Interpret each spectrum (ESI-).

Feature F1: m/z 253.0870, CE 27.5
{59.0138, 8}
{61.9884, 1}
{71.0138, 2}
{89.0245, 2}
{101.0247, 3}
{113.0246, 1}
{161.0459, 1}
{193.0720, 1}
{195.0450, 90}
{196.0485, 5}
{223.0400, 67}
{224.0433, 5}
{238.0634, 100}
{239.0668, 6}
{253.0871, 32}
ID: C16H13O3-; most likely C16H14O3 as [M-H]-. No structure assigned. Likely class: Phenanthrenes and derivatives. Estimated probability 1.00.
Peak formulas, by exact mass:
- m/z 59.0138 C2H3O2-
- m/z 195.0450 C13H7O2- loss of C3H6O
- m/z 238.0634 C15H10O3-•
- m/z 253.0871 precursor

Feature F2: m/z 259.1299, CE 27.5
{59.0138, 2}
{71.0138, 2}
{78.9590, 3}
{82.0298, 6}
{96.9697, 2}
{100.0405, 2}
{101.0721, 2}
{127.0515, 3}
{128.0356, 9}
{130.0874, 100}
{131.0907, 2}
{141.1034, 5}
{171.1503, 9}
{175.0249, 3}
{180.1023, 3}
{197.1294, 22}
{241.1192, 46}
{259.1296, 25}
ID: Level 3: related to the [M-H]- ion of 2-(3-carboxypropanoylamino)-3-methylpentanoic acid, CCC(C)C(N=C(O)CCC(=O)O)C(=O)O, with +CH3N (+29.0265 Da). Formula C11H20N2O5, [M-H]-. The link is tentative.
Peak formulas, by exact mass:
- m/z 82.0298 C4H4NO-
- m/z 101.0721 C4H9N2O-
- m/z 127.0515 C5H7N2O2-
- m/z 128.0356 C5H6NO3-
- m/z 130.0874 C6H12NO2-
- m/z 171.1503 C9H19N2O- loss of C2O4
- m/z 197.1294 C10H17N2O2- loss of CH2O3
- m/z 241.1192 C11H17N2O4- loss of H2O
- m/z 259.1296 precursor

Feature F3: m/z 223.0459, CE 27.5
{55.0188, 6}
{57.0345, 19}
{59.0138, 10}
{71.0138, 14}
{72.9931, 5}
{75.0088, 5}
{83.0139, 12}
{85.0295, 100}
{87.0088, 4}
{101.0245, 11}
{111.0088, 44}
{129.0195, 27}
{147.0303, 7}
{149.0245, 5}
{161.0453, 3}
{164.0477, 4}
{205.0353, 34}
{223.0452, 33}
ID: C7H11O8-; most likely C7H12O8 as [M-H]-. No structure assigned. Likely class: Organooxygen compounds. Estimated probability 1.00.
Ranked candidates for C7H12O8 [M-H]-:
- 2,3,5-trihydroxy-4-methoxyhexanedioic acid, COC(C(O)C(=O)O)C(O)C(O)C(=O)O, p=0.40
- 2,3,5,6-tetrahydroxyheptanedioic acid, O=C(O)C(O)C(O)CC(O)C(O)C(=O)O, p=0.05
- 2,3,4,5-tetrahydroxy-3-methylhexanedioic acid, CC(O)(C(O)C(=O)O)C(O)C(O)C(=O)O, p=0.04
- 2,3,4,5-tetrahydroxy-2-methylhexanedioic acid, CC(O)(C(=O)O)C(O)C(O)C(O)C(=O)O, p=0.03
- other, p=0.48
Peak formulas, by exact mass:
- m/z 55.0188 C3H3O-
- m/z 57.0345 C3H5O-
- m/z 59.0138 C2H3O2-
- m/z 71.0138 C3H3O2-
- m/z 72.9931 C2HO3-
- m/z 75.0088 C2H3O3-
- m/z 83.0139 C4H3O2-
- m/z 85.0295 C4H5O2-
- m/z 87.0088 C3H3O3-
- m/z 101.0245 C4H5O3-
- m/z 111.0088 C5H3O3-
- m/z 129.0195 C5H5O4- loss of C2H6O4
- m/z 147.0303 C5H7O5- loss of C2H4O3
- m/z 205.0353 C7H9O7- loss of H2O
- m/z 223.0452 precursor

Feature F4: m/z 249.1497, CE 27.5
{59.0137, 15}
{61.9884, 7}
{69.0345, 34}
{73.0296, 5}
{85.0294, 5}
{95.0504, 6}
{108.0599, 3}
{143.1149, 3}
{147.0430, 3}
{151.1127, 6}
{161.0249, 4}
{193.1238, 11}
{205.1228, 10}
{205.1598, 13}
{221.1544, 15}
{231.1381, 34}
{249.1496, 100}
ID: The ion is C15H21O3-. Estimated probability 1.00.
Peak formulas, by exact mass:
- m/z 59.0137 C2H3O2-
- m/z 69.0345 C4H5O-
- m/z 73.0296 C3H5O2-
- m/z 85.0294 C4H5O2-
- m/z 95.0504 C6H7O-
- m/z 151.1127 C10H15O- loss of C5H6O2
- m/z 193.1238 C12H17O2- loss of C3H4O
- m/z 205.1598 C14H21O- loss of CO2
- m/z 221.1544 C14H21O2- loss of CO
- m/z 249.1496 precursor

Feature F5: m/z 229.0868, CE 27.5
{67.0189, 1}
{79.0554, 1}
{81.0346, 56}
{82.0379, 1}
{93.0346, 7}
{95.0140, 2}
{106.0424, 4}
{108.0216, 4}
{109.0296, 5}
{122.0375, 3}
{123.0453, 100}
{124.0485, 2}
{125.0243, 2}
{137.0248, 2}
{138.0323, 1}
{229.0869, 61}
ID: The ion is C14H13O3-. Estimated probability 1.00.
Peak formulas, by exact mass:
- m/z 81.0346 C5H5O-
- m/z 93.0346 C6H5O-
- m/z 109.0296 C6H5O2-
- m/z 123.0453 C7H7O2-
- m/z 229.0869 precursor

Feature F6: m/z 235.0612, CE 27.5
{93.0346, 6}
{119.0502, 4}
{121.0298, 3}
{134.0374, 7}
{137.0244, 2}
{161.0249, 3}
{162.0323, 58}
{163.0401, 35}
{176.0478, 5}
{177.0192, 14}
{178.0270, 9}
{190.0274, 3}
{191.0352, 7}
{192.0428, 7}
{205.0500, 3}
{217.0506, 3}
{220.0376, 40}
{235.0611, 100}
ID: The ion is C12H11O5-. Estimated probability 1.00.
Peak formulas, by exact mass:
- m/z 93.0346 C6H5O-
- m/z 119.0502 C8H7O-
- m/z 121.0298 C7H5O2-
- m/z 134.0374 C8H6O2-•
- m/z 137.0244 C7H5O3- loss of C5H6O2
- m/z 161.0249 C9H5O3- loss of C3H6O2
- m/z 162.0323 C9H6O3-•
- m/z 163.0401 C9H7O3- loss of C3H4O2
- m/z 177.0192 C9H5O4- loss of C3H6O
- m/z 178.0270 C9H6O4-•
- m/z 191.0352 C10H7O4- loss of C2H4O
- m/z 192.0428 C10H8O4-•
- m/z 217.0506 C12H9O4- loss of H2O
- m/z 220.0376 C11H8O5-•
- m/z 235.0611 precursor

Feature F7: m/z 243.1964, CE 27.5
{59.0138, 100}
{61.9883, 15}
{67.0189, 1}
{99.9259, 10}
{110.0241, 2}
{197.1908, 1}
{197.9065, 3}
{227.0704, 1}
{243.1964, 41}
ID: The ion is C14H27O3-. Estimated probability 0.95.
Peak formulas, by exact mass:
- m/z 59.0138 C2H3O2-
- m/z 243.1964 precursor

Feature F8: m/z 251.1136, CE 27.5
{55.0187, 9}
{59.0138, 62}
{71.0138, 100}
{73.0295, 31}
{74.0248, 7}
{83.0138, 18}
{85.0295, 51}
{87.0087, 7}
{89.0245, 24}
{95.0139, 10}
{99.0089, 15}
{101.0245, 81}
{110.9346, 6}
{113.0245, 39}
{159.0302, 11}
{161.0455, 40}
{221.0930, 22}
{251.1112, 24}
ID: The ion is C10H19O7-. Estimated probability 1.00.
Peak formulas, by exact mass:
- m/z 55.0187 C3H3O-
- m/z 59.0138 C2H3O2-
- m/z 71.0138 C3H3O2-
- m/z 73.0295 C3H5O2-
- m/z 83.0138 C4H3O2-
- m/z 85.0295 C4H5O2-
- m/z 87.0087 C3H3O3-
- m/z 89.0245 C3H5O3-
- m/z 95.0139 C5H3O2-
- m/z 99.0089 C4H3O3-
- m/z 101.0245 C4H5O3-
- m/z 113.0245 C5H5O3-
- m/z 161.0455 C6H9O5- loss of C4H10O2

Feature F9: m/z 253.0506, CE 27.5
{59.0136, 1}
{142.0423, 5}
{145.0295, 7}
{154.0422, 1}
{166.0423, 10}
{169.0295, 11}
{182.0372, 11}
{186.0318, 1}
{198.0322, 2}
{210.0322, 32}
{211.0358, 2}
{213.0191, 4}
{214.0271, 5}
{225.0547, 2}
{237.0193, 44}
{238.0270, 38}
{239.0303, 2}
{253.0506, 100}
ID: C15H9O4-; most likely C15H10O4 as [M-H]-. No structure assigned. Estimated probability 1.00.
Peak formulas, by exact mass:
- m/z 142.0423 C10H6O-•
- m/z 145.0295 C9H5O2-
- m/z 253.0506 precursor

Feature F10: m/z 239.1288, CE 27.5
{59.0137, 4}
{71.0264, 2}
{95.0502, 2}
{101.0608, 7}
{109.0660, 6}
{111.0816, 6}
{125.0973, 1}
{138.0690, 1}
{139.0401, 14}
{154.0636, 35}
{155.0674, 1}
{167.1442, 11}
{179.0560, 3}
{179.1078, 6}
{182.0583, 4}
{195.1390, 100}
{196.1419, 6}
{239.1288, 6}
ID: C13H19O4-; most likely C13H20O4 as [M-H]-. No structure assigned. Estimated probability 0.99.
Ranked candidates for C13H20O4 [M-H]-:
- CC(C)CC(=O)C1=C(O)C(CC(C)C)OC1=O, p=0.07
- CC(C)(C)C(=O)C1(O)OC(=O)C=C1C(C)(C)C (in silico), p=0.07
- other, p=0.86
Peak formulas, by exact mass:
- m/z 101.0608 C5H9O2-
- m/z 109.0660 C7H9O-
- m/z 111.0816 C7H11O-
- m/z 139.0401 C7H7O3-
- m/z 154.0636 C8H10O3-•
- m/z 167.1442 C11H19O- loss of C2O3
- m/z 179.1078 C11H15O2- loss of C2H4O2
- m/z 195.1390 C12H19O2- loss of CO2
- m/z 239.1288 precursor

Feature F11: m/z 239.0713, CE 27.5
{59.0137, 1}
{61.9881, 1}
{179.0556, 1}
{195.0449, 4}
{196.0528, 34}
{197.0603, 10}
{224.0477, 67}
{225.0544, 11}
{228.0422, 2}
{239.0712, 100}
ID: C15H11O3-; most likely C15H12O3 as [M-H]-. No structure assigned. Estimated probability 1.00.
Peak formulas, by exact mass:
- m/z 195.0449 C13H7O2- loss of C2H4O
- m/z 196.0528 C13H8O2-•
- m/z 224.0477 C14H8O3-•
- m/z 239.0712 precursor

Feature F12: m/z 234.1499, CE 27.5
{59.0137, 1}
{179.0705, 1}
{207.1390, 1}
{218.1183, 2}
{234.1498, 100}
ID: C14H20NO2-; most likely C14H21NO2 as [M-H]-. No structure assigned. Likely class: Benzene and substituted derivatives. Estimated probability 0.98.
Ranked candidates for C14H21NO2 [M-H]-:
- 2,6-ditert-butyl-4-nitrosophenol, CC(C)(C)c1cc(N=O)cc(C(C)(C)C)c1O, p=0.20
- other, p=0.80
Peak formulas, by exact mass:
- m/z 59.0137 C2H3O2-
- m/z 207.1390 C13H19O2- loss of HCN
- m/z 218.1183 C13H16NO2- loss of CH4
- m/z 234.1498 precursor

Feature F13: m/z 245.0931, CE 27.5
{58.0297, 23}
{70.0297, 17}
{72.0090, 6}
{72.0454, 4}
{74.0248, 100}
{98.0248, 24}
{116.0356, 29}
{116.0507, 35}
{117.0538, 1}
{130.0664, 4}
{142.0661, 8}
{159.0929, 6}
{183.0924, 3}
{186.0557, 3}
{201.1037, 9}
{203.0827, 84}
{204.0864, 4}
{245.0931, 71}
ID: C13H14N2O3, seen as [M-H]-. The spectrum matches N-Acetyltryptophan, CC(=O)NC(Cc1c[nH]c2ccccc12)C(=O)O (MSI level 2). (Organic acids and derivatives > Carboxylic acids and derivatives).
Peak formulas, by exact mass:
- m/z 58.0297 C2H4NO-
- m/z 70.0297 C3H4NO-
- m/z 72.0090 C2H2NO2-
- m/z 72.0454 C3H6NO-
- m/z 74.0248 C2H4NO2- glycinate
- m/z 98.0248 C4H4NO2-
- m/z 116.0356 C4H6NO3-
- m/z 116.0507 C8H6N-
- m/z 130.0664 C9H8N-
- m/z 142.0661 C10H8N-
- m/z 159.0929 C10H11N2- loss of C3H2O3
- m/z 183.0924 C12H11N2- loss of CH2O3
- m/z 186.0557 C11H8NO2- loss of C2H5NO
- m/z 201.1037 C12H13N2O- loss of CO2
- m/z 203.0827 C11H11N2O2- loss of C2H2O
- m/z 245.0931 precursor

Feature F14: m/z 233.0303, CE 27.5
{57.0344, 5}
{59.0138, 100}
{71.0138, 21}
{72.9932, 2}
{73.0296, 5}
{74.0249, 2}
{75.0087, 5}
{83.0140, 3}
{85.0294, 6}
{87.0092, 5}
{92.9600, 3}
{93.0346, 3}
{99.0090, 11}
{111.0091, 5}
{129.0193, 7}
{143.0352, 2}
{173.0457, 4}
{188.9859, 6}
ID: C8H9O8-; most likely C8H10O8 as [M-H]-. No structure assigned. Estimated probability 0.97.
Peak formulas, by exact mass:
- m/z 57.0344 C3H5O-
- m/z 59.0138 C2H3O2-
- m/z 71.0138 C3H3O2-
- m/z 73.0296 C3H5O2-
- m/z 75.0087 C2H3O3-
- m/z 85.0294 C4H5O2-
- m/z 87.0092 C3H3O3-
- m/z 99.0090 C4H3O3-
- m/z 111.0091 C5H3O3-
- m/z 129.0193 C5H5O4-

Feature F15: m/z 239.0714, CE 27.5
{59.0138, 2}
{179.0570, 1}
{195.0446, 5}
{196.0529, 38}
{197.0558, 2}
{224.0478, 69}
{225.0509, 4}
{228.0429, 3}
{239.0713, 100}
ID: C15H11O3-; most likely C15H12O3 as [M-H]-. No structure assigned. Estimated probability 1.00.
Peak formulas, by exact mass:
- m/z 196.0529 C13H8O2-•
- m/z 224.0478 C14H8O3-•
- m/z 239.0713 precursor

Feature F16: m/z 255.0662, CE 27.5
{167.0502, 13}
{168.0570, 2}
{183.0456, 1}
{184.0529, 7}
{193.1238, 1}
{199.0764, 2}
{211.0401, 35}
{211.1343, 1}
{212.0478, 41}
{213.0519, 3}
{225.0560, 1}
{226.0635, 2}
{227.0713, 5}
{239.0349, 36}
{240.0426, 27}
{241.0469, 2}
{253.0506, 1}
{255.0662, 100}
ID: Level 3: related to the [M-H]- ion of Obtusifolin, COc1c(O)c(C)cc2c1C(=O)c1c(O)cccc1C2=O, with -CO (-27.9949 Da). Ion C15H11O4-, neutral C15H12O4. The scaffold is a hypothesis.
Peak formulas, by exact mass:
- m/z 167.0502 C12H7O- loss of C3H4O3
- m/z 183.0456 C12H7O2- loss of C3H4O2
- m/z 184.0529 C12H8O2-•
- m/z 211.0401 C13H7O3- loss of C2H4O
- m/z 212.0478 C13H8O3-•
- m/z 240.0426 C14H8O4-•
- m/z 255.0662 precursor

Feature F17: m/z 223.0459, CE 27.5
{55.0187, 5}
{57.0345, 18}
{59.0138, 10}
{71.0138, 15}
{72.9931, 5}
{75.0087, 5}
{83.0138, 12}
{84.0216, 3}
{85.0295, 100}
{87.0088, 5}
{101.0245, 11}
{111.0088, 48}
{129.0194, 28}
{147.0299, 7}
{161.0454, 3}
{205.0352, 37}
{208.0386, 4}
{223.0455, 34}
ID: C7H11O8-; most likely C7H12O8 as [M-H]-. No structure assigned. Estimated probability 1.00.
Ranked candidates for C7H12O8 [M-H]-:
- 2,3,5-trihydroxy-4-methoxyhexanedioic acid, COC(C(O)C(=O)O)C(O)C(O)C(=O)O, p=0.40
- 2,3,5,6-tetrahydroxyheptanedioic acid, O=C(O)C(O)C(O)CC(O)C(O)C(=O)O, p=0.05
- 2,3,4,5-tetrahydroxy-3-methylhexanedioic acid, CC(O)(C(O)C(=O)O)C(O)C(O)C(=O)O, p=0.04
- 2,3,4,5-tetrahydroxy-2-methylhexanedioic acid, CC(O)(C(=O)O)C(O)C(O)C(O)C(=O)O, p=0.03
- other, p=0.48
Peak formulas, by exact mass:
- m/z 55.0187 C3H3O-
- m/z 57.0345 C3H5O-
- m/z 59.0138 C2H3O2-
- m/z 71.0138 C3H3O2-
- m/z 72.9931 C2HO3-
- m/z 75.0087 C2H3O3-
- m/z 83.0138 C4H3O2-
- m/z 85.0295 C4H5O2-
- m/z 87.0088 C3H3O3-
- m/z 101.0245 C4H5O3-
- m/z 111.0088 C5H3O3-
- m/z 129.0194 C5H5O4- loss of C2H6O4
- m/z 147.0299 C5H7O5- loss of C2H4O3
- m/z 205.0352 C7H9O7- loss of H2O
- m/z 223.0455 precursor

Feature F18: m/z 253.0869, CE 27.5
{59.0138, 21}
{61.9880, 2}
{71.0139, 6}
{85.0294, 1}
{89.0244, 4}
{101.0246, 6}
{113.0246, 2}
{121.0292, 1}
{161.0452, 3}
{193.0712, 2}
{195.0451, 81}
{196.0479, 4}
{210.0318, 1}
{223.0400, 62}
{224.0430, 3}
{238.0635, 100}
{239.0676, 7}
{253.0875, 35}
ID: C16H13O3-; most likely C16H14O3 as [M-H]-. No structure assigned. Estimated probability 1.00.
Peak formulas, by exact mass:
- m/z 59.0138 C2H3O2-
- m/z 71.0139 C3H3O2-
- m/z 89.0244 C3H5O3-
- m/z 101.0246 C4H5O3-
- m/z 195.0451 C13H7O2- loss of C3H6O
- m/z 238.0635 C15H10O3-•
- m/z 253.0875 precursor

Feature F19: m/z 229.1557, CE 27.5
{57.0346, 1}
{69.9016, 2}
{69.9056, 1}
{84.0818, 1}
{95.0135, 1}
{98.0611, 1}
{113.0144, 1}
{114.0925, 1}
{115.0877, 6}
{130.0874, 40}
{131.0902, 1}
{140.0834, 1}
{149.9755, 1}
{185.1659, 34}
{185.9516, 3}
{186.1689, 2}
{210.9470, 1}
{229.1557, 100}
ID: C11H21N2O3-; most likely C11H22N2O3 as [M-H]-. No structure assigned. Likely class: Carboxylic acids and derivatives. Estimated probability 0.98.
Ranked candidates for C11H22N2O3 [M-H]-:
- Valylleucine, CC(C)CC(NC(=O)C(N)C(C)C)C(=O)O, p=0.19
- ValylIsoleucine, CCC(C)C(NC(=O)C(N)C(C)C)C(=O)O, p=0.10
- other, p=0.71
Peak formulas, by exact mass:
- m/z 115.0877 C5H11N2O-
- m/z 130.0874 C6H12NO2- loss of C5H9NO
- m/z 185.1659 C10H21N2O- loss of CO2
- m/z 229.1557 precursor

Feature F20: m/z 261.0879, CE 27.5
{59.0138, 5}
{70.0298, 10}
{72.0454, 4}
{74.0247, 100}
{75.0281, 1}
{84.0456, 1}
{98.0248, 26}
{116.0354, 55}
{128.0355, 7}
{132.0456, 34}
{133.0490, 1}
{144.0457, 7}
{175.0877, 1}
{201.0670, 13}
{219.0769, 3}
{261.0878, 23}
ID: The ion is C13H13N2O4-. Estimated probability 1.00.
Peak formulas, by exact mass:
- m/z 59.0138 C2H3O2-
- m/z 70.0298 C3H4NO-
- m/z 72.0454 C3H6NO-
- m/z 74.0247 C2H4NO2-
- m/z 98.0248 C4H4NO2-
- m/z 116.0354 C4H6NO3-
- m/z 128.0355 C5H6NO3-
- m/z 132.0456 C8H6NO-
- m/z 144.0457 C9H6NO-
- m/z 201.0670 C11H9N2O2- loss of C2H4O2
- m/z 261.0878 precursor

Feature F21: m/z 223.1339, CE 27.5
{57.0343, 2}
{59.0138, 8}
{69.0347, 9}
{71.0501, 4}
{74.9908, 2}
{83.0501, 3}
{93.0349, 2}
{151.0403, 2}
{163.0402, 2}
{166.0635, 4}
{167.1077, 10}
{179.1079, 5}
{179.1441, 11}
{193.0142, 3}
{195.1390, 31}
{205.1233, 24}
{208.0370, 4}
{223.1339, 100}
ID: The ion is C13H19O3-. Likely class: Fatty Acyls. Estimated probability 1.00.
Peak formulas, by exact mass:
- m/z 57.0343 C3H5O-
- m/z 59.0138 C2H3O2-
- m/z 69.0347 C4H5O-
- m/z 71.0501 C4H7O-
- m/z 83.0501 C5H7O-
- m/z 93.0349 C6H5O-
- m/z 151.0403 C8H7O3- loss of C5H12
- m/z 166.0635 C9H10O3-•
- m/z 167.1077 C10H15O2- loss of C3H4O
- m/z 179.1079 C11H15O2- loss of C2H4O
- m/z 179.1441 C12H19O- loss of CO2
- m/z 195.1390 C12H19O2- loss of CO
- m/z 205.1233 C13H17O2- loss of H2O
- m/z 223.1339 precursor

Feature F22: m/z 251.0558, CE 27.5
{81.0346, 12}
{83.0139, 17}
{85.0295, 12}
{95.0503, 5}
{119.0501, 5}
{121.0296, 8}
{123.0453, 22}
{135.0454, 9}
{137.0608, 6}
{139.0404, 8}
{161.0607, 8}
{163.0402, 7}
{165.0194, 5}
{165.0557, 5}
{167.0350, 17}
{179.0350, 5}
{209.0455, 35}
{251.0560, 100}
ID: C12H11O6-; most likely C12H12O6 as [M-H]-. No structure assigned. Estimated probability 0.98.
Peak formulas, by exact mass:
- m/z 81.0346 C5H5O-
- m/z 83.0139 C4H3O2-
- m/z 85.0295 C4H5O2-
- m/z 95.0503 C6H7O-
- m/z 119.0501 C8H7O-
- m/z 121.0296 C7H5O2-
- m/z 123.0453 C7H7O2-
- m/z 135.0454 C8H7O2-
- m/z 137.0608 C8H9O2-
- m/z 139.0404 C7H7O3-
- m/z 161.0607 C10H9O2- loss of C2H2O4
- m/z 163.0402 C9H7O3- loss of C3H4O3
- m/z 165.0194 C8H5O4- loss of C4H6O2
- m/z 165.0557 C9H9O3- loss of C3H2O3
- m/z 167.0350 C8H7O4- loss of C4H4O2
- m/z 179.0350 C9H7O4- loss of C3H4O2
- m/z 209.0455 C10H9O5- loss of C2H2O
- m/z 251.0560 precursor

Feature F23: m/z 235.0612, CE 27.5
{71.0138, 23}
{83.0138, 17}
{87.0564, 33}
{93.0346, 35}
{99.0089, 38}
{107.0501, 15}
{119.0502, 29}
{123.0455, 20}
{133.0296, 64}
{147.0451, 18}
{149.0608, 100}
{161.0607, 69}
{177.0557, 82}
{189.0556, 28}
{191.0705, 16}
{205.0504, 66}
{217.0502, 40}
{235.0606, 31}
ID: The ion is C12H11O5-. Estimated probability 1.00.
Peak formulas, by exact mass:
- m/z 71.0138 C3H3O2-
- m/z 83.0138 C4H3O2-
- m/z 93.0346 C6H5O-
- m/z 99.0089 C4H3O3-
- m/z 107.0501 C7H7O-
- m/z 119.0502 C8H7O-
- m/z 123.0455 C7H7O2-
- m/z 133.0296 C8H5O2-
- m/z 147.0451 C9H7O2- loss of C3H4O3
- m/z 149.0608 C9H9O2- loss of C3H2O3
- m/z 161.0607 C10H9O2- loss of C2H2O3
- m/z 177.0557 C10H9O3- loss of C2H2O2
- m/z 189.0556 C11H9O3- loss of CH2O2
- m/z 205.0504 C11H9O4- loss of CH2O
- m/z 235.0606 precursor

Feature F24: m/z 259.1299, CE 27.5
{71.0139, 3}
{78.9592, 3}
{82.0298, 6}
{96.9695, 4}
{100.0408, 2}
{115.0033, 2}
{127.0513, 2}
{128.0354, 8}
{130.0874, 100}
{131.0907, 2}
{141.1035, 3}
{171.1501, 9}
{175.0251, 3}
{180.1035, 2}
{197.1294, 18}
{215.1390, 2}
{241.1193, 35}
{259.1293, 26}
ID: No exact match. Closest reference: 2-(3-carboxypropanoylamino)-3-methylpentanoic acid, CCC(C)C(N=C(O)CCC(=O)O)C(=O)O ([M-H]- 230.1034), shifted by +29.0265 (+CH3N). Likely C11H20N2O5, observed as [M-H]-. The formula is firmer than the structure.
Peak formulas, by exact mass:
- m/z 82.0298 C4H4NO-
- m/z 127.0513 C5H7N2O2-
- m/z 128.0354 C5H6NO3-
- m/z 130.0874 C6H12NO2-
- m/z 171.1501 C9H19N2O- loss of C2O4
- m/z 197.1294 C10H17N2O2- loss of CH2O3
- m/z 241.1193 C11H17N2O4- loss of H2O
- m/z 259.1293 precursor

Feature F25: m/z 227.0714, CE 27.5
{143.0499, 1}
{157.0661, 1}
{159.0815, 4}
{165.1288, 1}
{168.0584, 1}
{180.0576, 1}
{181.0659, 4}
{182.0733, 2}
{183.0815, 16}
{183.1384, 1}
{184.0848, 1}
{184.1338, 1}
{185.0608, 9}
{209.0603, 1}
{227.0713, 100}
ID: Formula C14H12O3, ion [M-H]-. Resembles Resveratrol (Oc1ccc(C=Cc2cc(O)cc(O)c2)cc1) but not peak for peak; possibly an isomer. Class: Phenylpropanoids and polyketides > Stilbenes.
Peak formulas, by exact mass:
- m/z 143.0499 C10H7O- loss of C4H4O2
- m/z 157.0661 C11H9O- loss of C3H2O2
- m/z 181.0659 C13H9O- loss of CH2O2
- m/z 182.0733 C13H10O-•
- m/z 183.0815 C13H11O- loss of CO2
- m/z 185.0608 C12H9O2- loss of C2H2O
- m/z 227.0713 precursor

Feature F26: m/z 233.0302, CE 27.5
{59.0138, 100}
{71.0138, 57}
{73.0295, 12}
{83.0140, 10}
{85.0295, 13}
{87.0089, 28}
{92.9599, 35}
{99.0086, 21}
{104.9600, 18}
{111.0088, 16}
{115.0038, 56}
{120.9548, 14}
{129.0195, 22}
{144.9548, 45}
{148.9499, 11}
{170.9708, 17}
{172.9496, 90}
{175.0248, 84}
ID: C8H9O8-; most likely C8H10O8 as [M-H]-. No structure assigned. Estimated probability 0.96.
Ranked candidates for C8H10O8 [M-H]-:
- O=C(CO)OC1=C(O)C(=O)OC1C(O)CO, p=0.31
- O=C1OC(C(O)(CO)C(=O)CO)C(O)=C1O, p=0.08
- CC(=O)OCC(O)C1(O)OC(=O)C(O)=C1O, p=0.04
- other, p=0.57
Peak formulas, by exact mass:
- m/z 59.0138 C2H3O2-
- m/z 71.0138 C3H3O2-
- m/z 73.0295 C3H5O2-
- m/z 83.0140 C4H3O2-
- m/z 85.0295 C4H5O2-
- m/z 87.0089 C3H3O3-
- m/z 99.0086 C4H3O3-
- m/z 111.0088 C5H3O3-
- m/z 115.0038 C4H3O4-
- m/z 129.0195 C5H5O4-
- m/z 175.0248 C6H7O6- loss of C2H2O2

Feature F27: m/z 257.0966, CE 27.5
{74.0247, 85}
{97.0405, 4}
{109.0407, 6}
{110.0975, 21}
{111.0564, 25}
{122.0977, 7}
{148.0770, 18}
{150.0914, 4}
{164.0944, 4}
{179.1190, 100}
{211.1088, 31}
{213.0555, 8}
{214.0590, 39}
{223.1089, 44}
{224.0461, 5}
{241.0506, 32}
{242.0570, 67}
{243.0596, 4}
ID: C11H17N2O3S-; most likely C11H18N2O3S as [M-H]-. No structure assigned. Likely class: Carboxylic acids and derivatives. Estimated probability 0.91.
Peak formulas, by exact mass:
- m/z 74.0247 C2H4NO2-
- m/z 97.0405 C4H5N2O-
- m/z 109.0407 C5H5N2O-
- m/z 110.0975 C7H12N-
- m/z 111.0564 C5H7N2O-
- m/z 122.0977 C8H12N-
- m/z 148.0770 C9H10NO-
- m/z 179.1190 C10H15N2O- loss of CH2O2S
- m/z 211.1088 C10H15N2O3- loss of CH2S
- m/z 223.1089 C11H15N2O3- loss of H2S

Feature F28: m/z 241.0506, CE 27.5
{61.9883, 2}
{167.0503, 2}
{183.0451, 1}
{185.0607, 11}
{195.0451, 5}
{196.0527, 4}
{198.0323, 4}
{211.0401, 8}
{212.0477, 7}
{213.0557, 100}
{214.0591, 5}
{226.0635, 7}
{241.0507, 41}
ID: The ion is C14H9O4-. Estimated probability 1.00.
Peak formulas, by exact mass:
- m/z 185.0607 C12H9O2- loss of C2O2
- m/z 195.0451 C13H7O2- loss of CH2O2
- m/z 211.0401 C13H7O3- loss of CH2O
- m/z 213.0557 C13H9O3- loss of CO
- m/z 241.0507 precursor

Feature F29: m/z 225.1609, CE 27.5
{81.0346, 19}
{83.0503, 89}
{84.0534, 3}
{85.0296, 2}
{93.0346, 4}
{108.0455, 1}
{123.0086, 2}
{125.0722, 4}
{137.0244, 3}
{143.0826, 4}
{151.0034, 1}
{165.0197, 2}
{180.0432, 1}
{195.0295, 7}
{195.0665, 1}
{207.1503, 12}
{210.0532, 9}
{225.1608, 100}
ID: C12H21N2O2-; most likely C12H22N2O2 as [M-H]-. No structure assigned. Estimated probability 0.96.
Peak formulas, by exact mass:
- m/z 81.0346 C5H5O-
- m/z 83.0503 C5H7O-
- m/z 93.0346 C6H5O-
- m/z 125.0722 C6H9N2O-
- m/z 143.0826 C6H11N2O2- loss of C6H10
- m/z 207.1503 C12H19N2O- loss of H2O
- m/z 225.1608 precursor

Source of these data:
Organism listed for the study: Arundina graminifolia
Instrument: Q Exactive
Data set: Reference metabolome of Arundina graminifolia, several tissues, redundant spectra removed
